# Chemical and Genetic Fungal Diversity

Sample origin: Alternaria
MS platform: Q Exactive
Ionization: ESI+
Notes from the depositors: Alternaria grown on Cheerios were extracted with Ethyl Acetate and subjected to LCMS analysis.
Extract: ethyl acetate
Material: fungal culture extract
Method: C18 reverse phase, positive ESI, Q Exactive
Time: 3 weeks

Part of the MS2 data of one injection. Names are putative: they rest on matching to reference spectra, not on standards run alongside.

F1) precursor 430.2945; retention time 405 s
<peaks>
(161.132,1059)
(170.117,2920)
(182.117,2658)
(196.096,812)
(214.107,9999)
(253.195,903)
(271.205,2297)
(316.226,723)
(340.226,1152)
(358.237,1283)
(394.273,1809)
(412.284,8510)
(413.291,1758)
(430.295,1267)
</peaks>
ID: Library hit: CCC(C)c1c(O)c(C(=O)C2C3C(C)CC(C)CC3C=CC2C2(C)OC2C)c(O)n1C; C26H39NO4; [M+H]+.
Fragment ions: 161.132 = C12H17+ | 170.117 = C9H16NO2+ (*c1c(O)c(C(C)CC)n(C)c1O) | 182.117 = C10H16NO2+ | 196.096 = C10H14NO3+ (*C(=O)c1c(O)c(C(C)CC)n(C)c1O) | 214.107 = C10H16NO4+ | 316.226 = C20H30NO2+ | 340.226 = C22H30NO2+ (C4H10O2 lost) | 358.237 = C22H32NO3+ (*C1C=CC2CC(C)CC(C)C2C1C(=O)c1c(O)c(C(C)CC)n(C)c1O) | 394.273 = C26H36NO2+ (2 H2O lost) | 412.284 = C26H38NO3+ (H2O lost) | 430.295 = precursor

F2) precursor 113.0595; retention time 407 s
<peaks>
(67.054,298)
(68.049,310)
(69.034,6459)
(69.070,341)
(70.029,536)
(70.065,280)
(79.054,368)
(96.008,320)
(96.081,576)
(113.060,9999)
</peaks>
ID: Ion formula C6H9O2+; adduct and structure open.
Structure candidates for C6H10O3 [M+H-H2O]+, most likely first: (Hydroxyethyl)methacrylate, C=C(C)C(=O)OCCO (39%) | other (61%)
Fragment ions: 67.054 = C5H7+ (CH2O2 lost) | 69.034 = C4H5O+ (C2H4O lost) | 69.070 = C5H9+ (CO2 lost) | 113.060 = precursor

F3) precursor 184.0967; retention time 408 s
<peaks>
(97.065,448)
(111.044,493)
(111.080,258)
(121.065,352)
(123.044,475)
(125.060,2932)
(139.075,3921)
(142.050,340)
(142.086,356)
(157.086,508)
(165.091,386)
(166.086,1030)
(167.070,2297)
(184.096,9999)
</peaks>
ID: C9H14NO3+; most likely C9H13NO3 as [M+H]+. No structure assigned.
Structure candidates for C9H13NO3 [M+H]+, most likely first: 3-Aipta, CC(=O)C1=C(O)C(C(C)C)NC1=O (15%) | other (85%)
Fragment ions: 97.065 = C6H9O+ (C3H5NO2 lost) | 111.044 = C6H7O2+ (C3H7NO lost) | 111.080 = C7H11O+ (C2H3NO2 lost) | 121.065 = C8H9O+ (CH5NO2 lost) | 123.044 = C7H7O2+ (C2H7NO lost) | 125.060 = C7H9O2+ (C2H5NO lost) | 139.075 = C8H11O2+ (CH3NO lost) | 142.050 = C6H8NO3+ (C3H6 lost) | 142.086 = C7H12NO2+ (C2H2O lost) | 157.086 = C8H13O3+ (HCN lost) | 166.086 = C9H12NO2+ (H2O lost) | 167.070 = C9H11O3+ (NH3 lost) | 184.096 = precursor

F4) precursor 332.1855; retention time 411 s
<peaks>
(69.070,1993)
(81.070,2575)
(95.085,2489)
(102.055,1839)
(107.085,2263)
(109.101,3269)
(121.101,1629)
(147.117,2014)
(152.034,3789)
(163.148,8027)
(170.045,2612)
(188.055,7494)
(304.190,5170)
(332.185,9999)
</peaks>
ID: Ion formula C19H26NO4+; adduct and structure open.
Fragment ions: 69.070 = C5H9+ | 81.070 = C6H9+ | 95.085 = C7H11+ | 102.055 = C4H8NO2+ | 107.085 = C8H11+ | 109.101 = C8H13+ | 121.101 = C9H13+ | 147.117 = C11H15+ | 152.034 = C7H6NO3+ | 163.148 = C12H19+ | 170.045 = C7H8NO4+ | 304.190 = C18H26NO3+ (CO lost) | 332.185 = precursor

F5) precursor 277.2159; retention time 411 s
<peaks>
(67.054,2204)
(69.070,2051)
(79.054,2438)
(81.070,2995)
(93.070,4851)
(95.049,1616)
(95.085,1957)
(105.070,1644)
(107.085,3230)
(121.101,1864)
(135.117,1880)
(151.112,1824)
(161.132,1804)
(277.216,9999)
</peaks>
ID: Ion formula C18H29O2+; adduct and structure open.
Fragment ions: 67.054 = C5H7+ | 69.070 = C5H9+ | 79.054 = C6H7+ | 81.070 = C6H9+ | 93.070 = C7H9+ | 95.049 = C6H7O+ | 95.085 = C7H11+ | 105.070 = C8H9+ | 107.085 = C8H11+ | 121.101 = C9H13+ | 135.117 = C10H15+ | 151.112 = C10H15O+ | 161.132 = C12H17+ | 277.216 = precursor

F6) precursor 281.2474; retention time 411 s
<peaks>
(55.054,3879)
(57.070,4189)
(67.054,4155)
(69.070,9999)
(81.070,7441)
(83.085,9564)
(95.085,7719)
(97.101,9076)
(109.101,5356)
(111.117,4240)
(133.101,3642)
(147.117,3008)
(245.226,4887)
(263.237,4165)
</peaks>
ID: Ion formula C18H33O2+; adduct and structure open. Likely class: Fatty Acyls.
Fragment ions: 55.054 = C4H7+ | 57.070 = C4H9+ | 67.054 = C5H7+ | 69.070 = C5H9+ | 81.070 = C6H9+ | 83.085 = C6H11+ | 95.085 = C7H11+ | 97.101 = C7H13+ | 109.101 = C8H13+ | 111.117 = C8H15+ | 133.101 = C10H13+ | 147.117 = C11H15+ | 245.226 = C18H29+ (2 H2O lost) | 263.237 = C18H31O+ (H2O lost)

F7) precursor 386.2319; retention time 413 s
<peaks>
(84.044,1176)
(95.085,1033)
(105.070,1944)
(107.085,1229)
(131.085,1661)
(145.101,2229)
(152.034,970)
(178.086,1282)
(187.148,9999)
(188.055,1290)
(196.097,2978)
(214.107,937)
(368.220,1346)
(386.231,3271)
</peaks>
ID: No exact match. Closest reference: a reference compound, CC=CC=CC1C=CC2CC(C)CCC2C1(C)C(=O)c1c(O)[nH]c(C(C)O)c1O ([M+H]+ 400.2482), shifted by -14.0157 (-CH2). That gives C23H31NO4 ([M+H]+). Reads as one CH2 fewer (demethylated form or lower homolog). The formula is firmer than the structure.
Fragment ions: 84.044 = C4H6NO+ | 95.085 = C7H11+ | 105.070 = C8H9+ | 107.085 = C8H11+ | 131.085 = C10H11+ | 145.101 = C11H13+ | 152.034 = C7H6NO3+ | 178.086 = C10H12NO2+ | 187.148 = C14H19+ | 196.097 = C10H14NO3+ | 368.220 = C23H30NO3+ (H2O lost) | 386.231 = precursor

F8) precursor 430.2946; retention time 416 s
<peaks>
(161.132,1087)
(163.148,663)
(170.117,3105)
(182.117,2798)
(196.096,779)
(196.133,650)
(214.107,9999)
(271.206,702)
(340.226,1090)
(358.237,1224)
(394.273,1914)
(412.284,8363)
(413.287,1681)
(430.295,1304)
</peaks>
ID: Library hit: CCC(C)c1c(O)c(C(=O)C2C3C(C)CC(C)CC3C=CC2C2(C)OC2C)c(O)n1C; C26H39NO4; [M+H]+.
Fragment ions: 161.132 = C12H17+ | 163.148 = C12H19+ | 170.117 = C9H16NO2+ (*c1c(O)c(C(C)CC)n(C)c1O) | 182.117 = C10H16NO2+ | 196.096 = C10H14NO3+ (*C(=O)c1c(O)c(C(C)CC)n(C)c1O) | 196.133 = C11H18NO2+ | 214.107 = C10H16NO4+ | 340.226 = C22H30NO2+ (C4H10O2 lost) | 358.237 = C22H32NO3+ (*C1C=CC2CC(C)CC(C)C2C1C(=O)c1c(O)c(C(C)CC)n(C)c1O) | 394.273 = C26H36NO2+ (2 H2O lost) | 412.284 = C26H38NO3+ (H2O lost) | 430.295 = precursor

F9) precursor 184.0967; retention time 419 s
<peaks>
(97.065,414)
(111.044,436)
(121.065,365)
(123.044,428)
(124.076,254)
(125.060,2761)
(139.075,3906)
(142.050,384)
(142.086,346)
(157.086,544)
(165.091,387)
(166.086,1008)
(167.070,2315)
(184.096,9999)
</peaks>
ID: C9H14NO3+; most likely C9H13NO3 as [M+H]+. No structure assigned.
Structure candidates for C9H13NO3 [M+H]+, most likely first: 3-Aipta, CC(=O)C1=C(O)C(C(C)C)NC1=O (15%) | other (85%)
Fragment ions: 97.065 = C6H9O+ (C3H5NO2 lost) | 111.044 = C6H7O2+ (C3H7NO lost) | 121.065 = C8H9O+ (CH5NO2 lost) | 123.044 = C7H7O2+ (C2H7NO lost) | 124.076 = C7H10NO+ (C2H4O2 lost) | 125.060 = C7H9O2+ (C2H5NO lost) | 139.075 = C8H11O2+ (CH3NO lost) | 142.050 = C6H8NO3+ (C3H6 lost) | 142.086 = C7H12NO2+ (C2H2O lost) | 157.086 = C8H13O3+ (HCN lost) | 166.086 = C9H12NO2+ (H2O lost) | 167.070 = C9H11O3+ (NH3 lost) | 184.096 = precursor

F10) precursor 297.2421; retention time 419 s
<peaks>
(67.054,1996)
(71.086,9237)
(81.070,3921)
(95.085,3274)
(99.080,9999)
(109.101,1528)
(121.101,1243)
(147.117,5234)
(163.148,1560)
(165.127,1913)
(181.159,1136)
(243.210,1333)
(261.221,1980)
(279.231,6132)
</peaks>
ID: Ion formula C18H33O3+; adduct and structure open.
Fragment ions: 67.054 = C5H7+ | 71.086 = C5H11+ | 81.070 = C6H9+ | 95.085 = C7H11+ | 99.080 = C6H11O+ | 109.101 = C8H13+ | 121.101 = C9H13+ | 147.117 = C11H15+ | 163.148 = C12H19+ | 165.127 = C11H17O+ | 181.159 = C12H21O+ | 243.210 = C18H27+ (3 H2O lost) | 261.221 = C18H29O+ (2 H2O lost) | 279.231 = C18H31O2+ (H2O lost)

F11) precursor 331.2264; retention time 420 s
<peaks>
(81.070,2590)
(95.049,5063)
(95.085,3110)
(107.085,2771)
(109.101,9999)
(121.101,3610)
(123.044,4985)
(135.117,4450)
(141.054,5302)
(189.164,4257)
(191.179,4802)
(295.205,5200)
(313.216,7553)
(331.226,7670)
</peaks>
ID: Ion formula C21H31O3+; adduct and structure open. Likely class: Prenol lipids.
Fragment ions: 81.070 = C6H9+ | 95.049 = C6H7O+ | 95.085 = C7H11+ | 107.085 = C8H11+ | 109.101 = C8H13+ | 121.101 = C9H13+ | 123.044 = C7H7O2+ | 135.117 = C10H15+ | 141.054 = C7H9O3+ | 189.164 = C14H21+ | 191.179 = C14H23+ | 295.205 = C21H27O+ (2 H2O lost) | 313.216 = C21H29O2+ (H2O lost) | 331.226 = precursor

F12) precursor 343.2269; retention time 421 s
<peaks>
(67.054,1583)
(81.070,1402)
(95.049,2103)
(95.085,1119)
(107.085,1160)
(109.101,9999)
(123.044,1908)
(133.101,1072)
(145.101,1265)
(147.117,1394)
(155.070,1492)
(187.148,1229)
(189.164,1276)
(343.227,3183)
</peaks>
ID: Ion formula C22H31O3+; adduct and structure open.
Fragment ions: 67.054 = C5H7+ | 81.070 = C6H9+ | 95.049 = C6H7O+ | 95.085 = C7H11+ | 107.085 = C8H11+ | 109.101 = C8H13+ | 123.044 = C7H7O2+ | 133.101 = C10H13+ | 145.101 = C11H13+ | 147.117 = C11H15+ | 155.070 = C8H11O3+ | 187.148 = C14H19+ | 189.164 = C14H21+ | 343.227 = precursor

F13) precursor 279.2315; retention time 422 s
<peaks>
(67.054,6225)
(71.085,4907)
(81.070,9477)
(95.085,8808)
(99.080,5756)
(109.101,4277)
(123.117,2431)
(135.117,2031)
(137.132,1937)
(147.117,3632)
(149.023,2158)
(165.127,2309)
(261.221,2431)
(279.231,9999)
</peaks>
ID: Ion formula C18H31O2+; adduct and structure open. Likely class: Fatty Acyls.
Fragment ions: 67.054 = C5H7+ | 71.085 = C5H11+ | 81.070 = C6H9+ | 95.085 = C7H11+ | 99.080 = C6H11O+ | 109.101 = C8H13+ | 123.117 = C9H15+ | 135.117 = C10H15+ | 137.132 = C10H17+ | 147.117 = C11H15+ | 165.127 = C11H17O+ | 261.221 = C18H29O+ (H2O lost) | 279.231 = precursor

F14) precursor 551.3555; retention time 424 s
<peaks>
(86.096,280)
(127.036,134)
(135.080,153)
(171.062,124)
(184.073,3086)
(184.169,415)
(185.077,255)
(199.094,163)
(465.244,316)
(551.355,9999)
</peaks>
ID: Unassigned.

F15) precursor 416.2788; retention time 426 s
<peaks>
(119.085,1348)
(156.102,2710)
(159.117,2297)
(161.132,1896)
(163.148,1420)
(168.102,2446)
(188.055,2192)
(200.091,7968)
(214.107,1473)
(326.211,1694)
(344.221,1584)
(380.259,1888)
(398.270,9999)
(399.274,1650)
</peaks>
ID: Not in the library, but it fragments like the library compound (CCC(C)c1c(O)c(C(=O)C2C3C(C)CC(C)CC3C=CC2C2(C)OC2C)c(O)n1C) offset by -14.0157 = -CH2. That gives C25H37NO4 ([M+H]+). Treat the relationship as a lead only.
Fragment ions: 119.085 = C9H11+ | 156.102 = C8H14NO2+ | 159.117 = C12H15+ | 161.132 = C12H17+ | 163.148 = C12H19+ | 168.102 = C9H14NO2+ | 200.091 = C9H14NO4+ | 214.107 = C10H16NO4+ | 326.211 = C21H28NO2+ (C4H10O2 lost) | 344.221 = C21H30NO3+ (C4H8O lost) | 380.259 = C25H34NO2+ (2 H2O lost) | 398.270 = C25H36NO3+ (H2O lost)

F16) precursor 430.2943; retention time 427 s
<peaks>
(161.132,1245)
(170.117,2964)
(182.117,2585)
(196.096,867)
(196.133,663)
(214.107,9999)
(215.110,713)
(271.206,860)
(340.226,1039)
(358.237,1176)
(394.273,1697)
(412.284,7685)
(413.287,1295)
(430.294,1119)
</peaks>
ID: [M+H]+ of C26H39NO4; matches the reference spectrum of n1(C)c(O)c(C(=O)C2C3C(C)CC(C)CC3C=CC2C2(C)OC2C)c(O)c1C(C)CC.
Fragment ions: 161.132 = C12H17+ | 170.117 = C9H16NO2+ (*c1c(O)c(C(C)CC)n(C)c1O) | 182.117 = C10H16NO2+ | 196.096 = C10H14NO3+ (*C(=O)c1c(O)c(C(C)CC)n(C)c1O) | 196.133 = C11H18NO2+ | 214.107 = C10H16NO4+ | 340.226 = C22H30NO2+ (C4H10O2 lost) | 358.237 = C22H32NO3+ (*C1C=CC2CC(C)CC(C)C2C1C(=O)c1c(O)c(C(C)CC)n(C)c1O) | 394.273 = C26H36NO2+ (2 H2O lost) | 412.284 = C26H38NO3+ (H2O lost) | 430.294 = precursor

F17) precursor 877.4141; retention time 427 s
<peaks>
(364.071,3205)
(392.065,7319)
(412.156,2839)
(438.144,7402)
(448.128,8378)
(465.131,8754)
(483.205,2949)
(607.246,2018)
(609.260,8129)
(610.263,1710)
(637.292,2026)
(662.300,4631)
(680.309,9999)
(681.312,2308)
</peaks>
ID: No confident match or formula.

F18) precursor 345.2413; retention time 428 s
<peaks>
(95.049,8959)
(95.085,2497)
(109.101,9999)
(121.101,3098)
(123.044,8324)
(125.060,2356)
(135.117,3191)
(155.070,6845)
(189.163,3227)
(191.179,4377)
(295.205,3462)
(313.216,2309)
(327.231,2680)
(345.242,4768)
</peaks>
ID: Ion formula C22H33O3+; adduct and structure open. Likely class: Prenol lipids.
Fragment ions: 95.049 = C6H7O+ | 95.085 = C7H11+ | 109.101 = C8H13+ | 121.101 = C9H13+ | 123.044 = C7H7O2+ | 125.060 = C7H9O2+ | 135.117 = C10H15+ | 155.070 = C8H11O3+ | 189.163 = C14H21+ | 191.179 = C14H23+ | 295.205 = C21H27O+ (CH6O2 lost) | 313.216 = C21H29O2+ (CH4O lost) | 327.231 = C22H31O2+ (H2O lost) | 345.242 = precursor

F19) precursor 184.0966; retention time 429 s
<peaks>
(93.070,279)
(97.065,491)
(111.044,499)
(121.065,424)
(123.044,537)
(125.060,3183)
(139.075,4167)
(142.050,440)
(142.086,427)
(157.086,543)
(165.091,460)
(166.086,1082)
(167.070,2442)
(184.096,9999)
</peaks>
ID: C9H14NO3+; most likely C9H13NO3 as [M+H]+. No structure assigned.
Structure candidates for C9H13NO3 [M+H]+, most likely first: 3-Aipta, CC(=O)C1=C(O)C(C(C)C)NC1=O (15%) | other (85%)
Fragment ions: 93.070 = C7H9+ (C2H5NO3 lost) | 97.065 = C6H9O+ (C3H5NO2 lost) | 111.044 = C6H7O2+ (C3H7NO lost) | 121.065 = C8H9O+ (CH5NO2 lost) | 123.044 = C7H7O2+ (C2H7NO lost) | 125.060 = C7H9O2+ (C2H5NO lost) | 139.075 = C8H11O2+ (CH3NO lost) | 142.050 = C6H8NO3+ (C3H6 lost) | 142.086 = C7H12NO2+ (C2H2O lost) | 157.086 = C8H13O3+ (HCN lost) | 166.086 = C9H12NO2+ (H2O lost) | 167.070 = C9H11O3+ (NH3 lost) | 184.096 = precursor

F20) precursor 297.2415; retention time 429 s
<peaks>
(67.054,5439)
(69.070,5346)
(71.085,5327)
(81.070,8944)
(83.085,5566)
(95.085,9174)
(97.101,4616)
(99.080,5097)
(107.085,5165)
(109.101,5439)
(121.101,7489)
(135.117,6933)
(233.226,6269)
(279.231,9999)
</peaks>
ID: Ion formula C18H33O3+; adduct and structure open.
Fragment ions: 67.054 = C5H7+ | 69.070 = C5H9+ | 71.085 = C5H11+ | 81.070 = C6H9+ | 83.085 = C6H11+ | 95.085 = C7H11+ | 97.101 = C7H13+ | 99.080 = C6H11O+ | 107.085 = C8H11+ | 109.101 = C8H13+ | 121.101 = C9H13+ | 135.117 = C10H15+ | 233.226 = C17H29+ (CH2O2 + H2O lost) | 279.231 = C18H31O2+ (H2O lost)

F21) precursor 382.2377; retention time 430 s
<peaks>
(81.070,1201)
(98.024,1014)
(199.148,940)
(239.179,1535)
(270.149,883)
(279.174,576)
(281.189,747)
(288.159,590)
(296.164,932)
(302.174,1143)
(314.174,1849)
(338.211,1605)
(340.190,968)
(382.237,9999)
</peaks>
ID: Ion formula C24H32NO3+; adduct and structure open.
Fragment ions: 81.070 = C6H9+ | 98.024 = C4H4NO2+ | 199.148 = C15H19+ | 239.179 = C18H23+ | 270.149 = C17H20NO2+ | 279.174 = C20H23O+ | 281.189 = C20H25O+ | 288.159 = C17H22NO3+ (C7H10 lost) | 296.164 = C19H22NO2+ (C5H10O lost) | 302.174 = C18H24NO3+ (C6H8 lost) | 314.174 = C19H24NO3+ (C5H8 lost) | 338.211 = C22H28NO2+ (C2H4O lost) | 340.190 = C21H26NO3+ (C3H6 lost) | 382.237 = precursor

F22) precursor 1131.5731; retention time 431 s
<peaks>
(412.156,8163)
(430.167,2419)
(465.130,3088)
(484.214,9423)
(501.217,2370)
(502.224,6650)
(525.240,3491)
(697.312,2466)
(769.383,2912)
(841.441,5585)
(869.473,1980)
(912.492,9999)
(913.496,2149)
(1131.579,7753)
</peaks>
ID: Unknown.

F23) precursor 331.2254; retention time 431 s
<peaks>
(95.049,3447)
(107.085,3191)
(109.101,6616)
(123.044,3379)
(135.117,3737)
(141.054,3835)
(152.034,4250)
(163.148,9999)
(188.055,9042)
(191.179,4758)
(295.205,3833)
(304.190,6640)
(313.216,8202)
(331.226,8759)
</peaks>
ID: Ion formula C21H31O3+; adduct and structure open.
Fragment ions: 95.049 = C6H7O+ | 107.085 = C8H11+ | 109.101 = C8H13+ | 123.044 = C7H7O2+ | 135.117 = C10H15+ | 141.054 = C7H9O3+ | 163.148 = C12H19+ | 191.179 = C14H23+ | 295.205 = C21H27O+ (2 H2O lost) | 313.216 = C21H29O2+ (H2O lost) | 331.226 = precursor

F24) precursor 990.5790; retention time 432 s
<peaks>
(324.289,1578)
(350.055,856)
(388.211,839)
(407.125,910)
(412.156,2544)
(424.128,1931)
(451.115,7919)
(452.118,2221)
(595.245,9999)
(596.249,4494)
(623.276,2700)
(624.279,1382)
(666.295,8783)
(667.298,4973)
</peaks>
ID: Not annotated.

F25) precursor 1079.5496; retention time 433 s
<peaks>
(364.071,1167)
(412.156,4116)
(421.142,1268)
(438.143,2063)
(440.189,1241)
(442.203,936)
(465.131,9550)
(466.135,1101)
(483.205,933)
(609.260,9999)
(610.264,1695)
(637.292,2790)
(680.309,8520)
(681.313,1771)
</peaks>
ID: No confident match or formula.

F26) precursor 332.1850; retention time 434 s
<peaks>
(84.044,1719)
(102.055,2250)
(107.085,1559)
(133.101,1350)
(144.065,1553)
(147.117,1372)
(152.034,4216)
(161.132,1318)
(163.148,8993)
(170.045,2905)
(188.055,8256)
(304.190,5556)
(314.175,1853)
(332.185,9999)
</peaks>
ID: Ion formula C19H26NO4+; adduct and structure open.
Fragment ions: 84.044 = C4H6NO+ | 102.055 = C4H8NO2+ | 107.085 = C8H11+ | 133.101 = C10H13+ | 144.065 = C6H10NO3+ | 147.117 = C11H15+ | 152.034 = C7H6NO3+ | 161.132 = C12H17+ | 163.148 = C12H19+ | 170.045 = C7H8NO4+ | 304.190 = C18H26NO3+ (CO lost) | 314.175 = C19H24NO3+ (H2O lost) | 332.185 = precursor

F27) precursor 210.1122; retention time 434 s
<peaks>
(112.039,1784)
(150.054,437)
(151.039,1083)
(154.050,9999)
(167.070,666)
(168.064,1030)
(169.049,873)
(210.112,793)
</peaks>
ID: C11H16NO3+; most likely C11H15NO3 as [M+H]+. No structure assigned.
Fragment ions: 112.039 = C5H6NO2+ (C6H10O lost) | 150.054 = C8H8NO2+ (C3H8O lost) | 151.039 = C8H7O3+ (C3H9N lost) | 154.050 = C7H8NO3+ (C4H8 lost) | 167.070 = C9H11O3+ (C2H5N lost) | 168.064 = C8H10NO3+ (C3H6 lost) | 210.112 = precursor

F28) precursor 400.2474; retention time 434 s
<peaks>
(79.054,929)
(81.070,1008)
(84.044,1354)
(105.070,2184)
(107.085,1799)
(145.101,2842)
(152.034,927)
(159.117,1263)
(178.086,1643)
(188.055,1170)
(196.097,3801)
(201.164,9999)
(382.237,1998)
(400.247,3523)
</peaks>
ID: Formula C24H33NO4, ion [M+H]+. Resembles Altersetin (CC=CC=CC1C=CC2CC(C)CCC2C1(C)C(O)=C1C(=O)C(C(C)O)N=C1O) but not peak for peak; possibly an isomer. Could also be CC=CC=CC1C=CC2CC(C)CCC2C1(C)C(=O)c1c(O)[nH]c(C(C)O)c1O.
Fragment ions: 79.054 = C6H7+ | 81.070 = C6H9+ | 84.044 = C4H6NO+ | 105.070 = C8H9+ | 107.085 = C8H11+ | 145.101 = C11H13+ | 152.034 = C7H6NO3+ | 159.117 = C12H15+ | 178.086 = C10H12NO2+ | 196.097 = C10H14NO3+ | 201.164 = C15H21+ | 382.237 = C24H32NO3+ (H2O lost) | 400.247 = precursor

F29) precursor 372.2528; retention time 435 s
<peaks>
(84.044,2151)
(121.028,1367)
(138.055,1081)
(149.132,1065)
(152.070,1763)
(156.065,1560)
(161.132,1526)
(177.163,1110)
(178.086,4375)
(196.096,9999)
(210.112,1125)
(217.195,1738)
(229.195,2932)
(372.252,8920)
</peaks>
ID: C23H34NO3+; most likely C23H33NO3 as [M+H]+. No structure assigned.
Fragment ions: 84.044 = C4H6NO+ | 121.028 = C7H5O2+ | 138.055 = C7H8NO2+ | 149.132 = C11H17+ | 152.070 = C8H10NO2+ | 156.065 = C7H10NO3+ | 161.132 = C12H17+ | 177.163 = C13H21+ | 178.086 = C10H12NO2+ | 196.096 = C10H14NO3+ | 210.112 = C11H16NO3+ | 217.195 = C16H25+ | 229.195 = C17H25+ | 372.252 = precursor

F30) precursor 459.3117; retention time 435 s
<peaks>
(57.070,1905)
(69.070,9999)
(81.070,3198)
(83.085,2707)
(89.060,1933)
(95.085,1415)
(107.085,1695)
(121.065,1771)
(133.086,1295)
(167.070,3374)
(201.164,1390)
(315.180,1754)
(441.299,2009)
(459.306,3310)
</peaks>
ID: Ion formula C28H43O5+; adduct and structure open.
Fragment ions: 57.070 = C4H9+ | 69.070 = C5H9+ | 81.070 = C6H9+ | 83.085 = C6H11+ | 95.085 = C7H11+ | 107.085 = C8H11+ | 121.065 = C8H9O+ | 167.070 = C9H11O3+ | 201.164 = C15H21+ | 441.299 = C28H41O4+ (H2O lost) | 459.306 = precursor

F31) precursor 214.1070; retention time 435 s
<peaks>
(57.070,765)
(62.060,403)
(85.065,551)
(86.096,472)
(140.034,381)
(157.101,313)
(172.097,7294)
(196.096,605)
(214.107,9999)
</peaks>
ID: Ion formula C10H16NO4+; adduct and structure open.
Fragment ions: 57.070 = C4H9+ | 62.060 = C2H8NO+ | 85.065 = C5H9O+ | 86.096 = C5H12N+ | 140.034 = C6H6NO3+ (C4H10O lost) | 172.097 = C8H14NO3+ (C2H2O lost) | 196.096 = C10H14NO3+ (H2O lost) | 214.107 = precursor

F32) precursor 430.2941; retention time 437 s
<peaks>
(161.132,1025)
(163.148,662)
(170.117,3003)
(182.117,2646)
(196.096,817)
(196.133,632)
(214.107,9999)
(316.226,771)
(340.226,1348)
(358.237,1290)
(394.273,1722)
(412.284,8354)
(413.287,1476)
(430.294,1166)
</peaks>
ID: C26H39NO4, [M+H]+, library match (level 2). SMILES C(C)(CC)c1c(O)c(C(=O)C2C3C(C)CC(C)CC3C=CC2C2(C)OC2C)c(O)n1C.
Fragment ions: 161.132 = C12H17+ | 163.148 = C12H19+ | 170.117 = C9H16NO2+ (*c1c(O)c(C(C)CC)n(C)c1O) | 182.117 = C10H16NO2+ | 196.096 = C10H14NO3+ (*C(=O)c1c(O)c(C(C)CC)n(C)c1O) | 196.133 = C11H18NO2+ | 214.107 = C10H16NO4+ | 316.226 = C20H30NO2+ | 340.226 = C22H30NO2+ (C4H10O2 lost) | 358.237 = C22H32NO3+ (*C1C=CC2CC(C)CC(C)C2C1C(=O)c1c(O)c(C(C)CC)n(C)c1O) | 394.273 = C26H36NO2+ (2 H2O lost) | 412.284 = C26H38NO3+ (H2O lost) | 430.294 = precursor

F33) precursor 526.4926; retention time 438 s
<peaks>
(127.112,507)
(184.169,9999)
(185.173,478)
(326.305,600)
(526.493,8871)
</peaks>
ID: C31H64N3O3+; most likely C31H63N3O3 as [M+H]+. No structure assigned.
Structure candidates for C31H63N3O3 [M+H]+, most likely first: CCCCCCCC(=O)NCCCNCCCCNC(=O)CCCCCCCCCCCCCCCO (in silico) (6%) | CCCCCCCCCCCCCC(O)CC(=O)NCCCCNCCCNC(=O)CCCCCCC (in silico) (4%) | other (90%)
Fragment ions: 127.112 = C8H15O+ | 184.169 = C11H22NO+ | 326.305 = C20H40NO2+ | 526.493 = precursor
